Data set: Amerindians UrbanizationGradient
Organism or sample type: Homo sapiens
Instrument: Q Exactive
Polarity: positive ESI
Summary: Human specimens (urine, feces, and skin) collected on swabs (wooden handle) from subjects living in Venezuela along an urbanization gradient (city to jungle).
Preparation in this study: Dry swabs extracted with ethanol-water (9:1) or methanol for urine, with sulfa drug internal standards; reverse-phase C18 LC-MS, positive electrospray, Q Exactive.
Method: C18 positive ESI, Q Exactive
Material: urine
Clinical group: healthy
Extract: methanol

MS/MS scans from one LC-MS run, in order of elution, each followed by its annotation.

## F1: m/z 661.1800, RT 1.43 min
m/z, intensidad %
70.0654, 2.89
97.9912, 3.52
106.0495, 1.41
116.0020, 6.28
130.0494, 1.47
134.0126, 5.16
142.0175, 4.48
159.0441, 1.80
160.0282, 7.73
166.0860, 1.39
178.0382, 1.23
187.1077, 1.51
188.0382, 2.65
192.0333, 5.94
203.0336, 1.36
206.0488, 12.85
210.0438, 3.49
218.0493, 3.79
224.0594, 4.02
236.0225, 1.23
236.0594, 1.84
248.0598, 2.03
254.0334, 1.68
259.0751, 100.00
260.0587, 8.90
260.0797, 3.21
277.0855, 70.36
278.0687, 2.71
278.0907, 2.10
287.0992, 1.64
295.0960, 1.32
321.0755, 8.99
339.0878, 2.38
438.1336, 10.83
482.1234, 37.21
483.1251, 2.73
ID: No annotation.

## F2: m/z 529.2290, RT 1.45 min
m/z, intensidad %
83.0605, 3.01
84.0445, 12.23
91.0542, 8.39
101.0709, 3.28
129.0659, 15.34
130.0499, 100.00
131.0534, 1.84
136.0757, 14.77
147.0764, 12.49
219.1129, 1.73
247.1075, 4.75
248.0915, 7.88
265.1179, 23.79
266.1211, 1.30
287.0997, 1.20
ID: Ion formula C26H33N4O8+; adduct and structure open. Likely class: Carboxylic acids and derivatives.
Ranked candidates for C13H16N2O4 [2M+H]+: Phenylacetylglutamine, NC(=O)CCC(NC(=O)Cc1ccccc1)C(=O)O 30%; something else 70%
Peak formulas, by exact mass: 265.1179: C13H17N2O4+; 248.0915: C13H14NO4+; 247.1075: C13H15N2O3+; 147.0764: C5H11N2O3+; 136.0757: C8H10NO+; 130.0499: C5H8NO3+; 129.0659: C5H9N2O2+; 91.0542: C7H7+; 84.0445: C4H6NO+

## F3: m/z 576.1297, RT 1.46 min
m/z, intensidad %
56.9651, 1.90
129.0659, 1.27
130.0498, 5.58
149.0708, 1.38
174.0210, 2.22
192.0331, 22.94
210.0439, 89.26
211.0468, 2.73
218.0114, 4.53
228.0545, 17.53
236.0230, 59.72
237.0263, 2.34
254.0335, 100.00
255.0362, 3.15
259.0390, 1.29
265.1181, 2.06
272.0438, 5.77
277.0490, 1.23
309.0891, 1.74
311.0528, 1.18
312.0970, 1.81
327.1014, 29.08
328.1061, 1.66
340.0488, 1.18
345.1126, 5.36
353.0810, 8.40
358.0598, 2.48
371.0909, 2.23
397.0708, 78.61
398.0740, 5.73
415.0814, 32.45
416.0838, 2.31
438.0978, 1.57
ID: Unassigned.

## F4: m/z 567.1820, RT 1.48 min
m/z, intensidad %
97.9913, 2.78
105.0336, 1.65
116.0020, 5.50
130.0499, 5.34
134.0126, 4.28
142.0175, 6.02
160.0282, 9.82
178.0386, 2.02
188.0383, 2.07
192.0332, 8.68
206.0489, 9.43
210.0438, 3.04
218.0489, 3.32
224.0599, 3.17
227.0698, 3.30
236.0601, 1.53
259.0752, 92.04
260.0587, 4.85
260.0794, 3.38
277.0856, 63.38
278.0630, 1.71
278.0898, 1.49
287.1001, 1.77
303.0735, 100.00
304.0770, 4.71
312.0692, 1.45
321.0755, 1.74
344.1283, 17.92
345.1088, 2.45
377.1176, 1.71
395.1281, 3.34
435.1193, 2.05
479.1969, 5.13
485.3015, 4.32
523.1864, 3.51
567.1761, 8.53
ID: Unknown.

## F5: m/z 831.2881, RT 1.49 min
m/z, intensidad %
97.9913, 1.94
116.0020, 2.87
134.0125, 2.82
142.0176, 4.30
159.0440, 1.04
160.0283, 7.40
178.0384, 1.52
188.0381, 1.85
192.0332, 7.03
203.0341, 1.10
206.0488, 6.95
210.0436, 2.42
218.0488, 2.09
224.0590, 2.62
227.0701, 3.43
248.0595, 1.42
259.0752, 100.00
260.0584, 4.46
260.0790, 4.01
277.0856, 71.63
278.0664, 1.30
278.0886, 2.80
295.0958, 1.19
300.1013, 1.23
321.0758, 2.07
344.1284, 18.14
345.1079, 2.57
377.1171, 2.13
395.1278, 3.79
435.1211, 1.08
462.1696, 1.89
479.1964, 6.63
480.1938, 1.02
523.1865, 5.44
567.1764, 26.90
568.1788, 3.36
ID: Unassigned.

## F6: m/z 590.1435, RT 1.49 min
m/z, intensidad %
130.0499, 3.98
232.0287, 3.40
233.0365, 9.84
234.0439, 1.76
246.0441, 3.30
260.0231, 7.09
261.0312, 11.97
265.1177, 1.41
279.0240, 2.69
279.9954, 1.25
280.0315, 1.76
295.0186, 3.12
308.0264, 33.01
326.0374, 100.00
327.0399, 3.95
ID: No annotation.

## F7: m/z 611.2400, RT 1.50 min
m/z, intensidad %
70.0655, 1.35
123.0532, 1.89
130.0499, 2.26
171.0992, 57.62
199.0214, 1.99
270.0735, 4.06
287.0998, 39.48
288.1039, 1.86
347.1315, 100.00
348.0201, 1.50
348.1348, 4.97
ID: No annotation.

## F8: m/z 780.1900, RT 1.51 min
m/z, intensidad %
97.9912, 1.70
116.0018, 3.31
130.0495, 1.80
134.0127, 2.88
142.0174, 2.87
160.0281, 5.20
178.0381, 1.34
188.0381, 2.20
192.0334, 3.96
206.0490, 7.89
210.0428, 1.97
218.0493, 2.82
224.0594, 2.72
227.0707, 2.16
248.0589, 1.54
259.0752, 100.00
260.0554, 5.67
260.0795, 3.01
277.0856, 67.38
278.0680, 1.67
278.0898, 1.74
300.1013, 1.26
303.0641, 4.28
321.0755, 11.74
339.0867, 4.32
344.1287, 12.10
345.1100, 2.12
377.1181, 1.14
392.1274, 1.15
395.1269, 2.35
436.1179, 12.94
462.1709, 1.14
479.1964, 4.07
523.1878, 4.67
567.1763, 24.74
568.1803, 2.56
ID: No annotation.
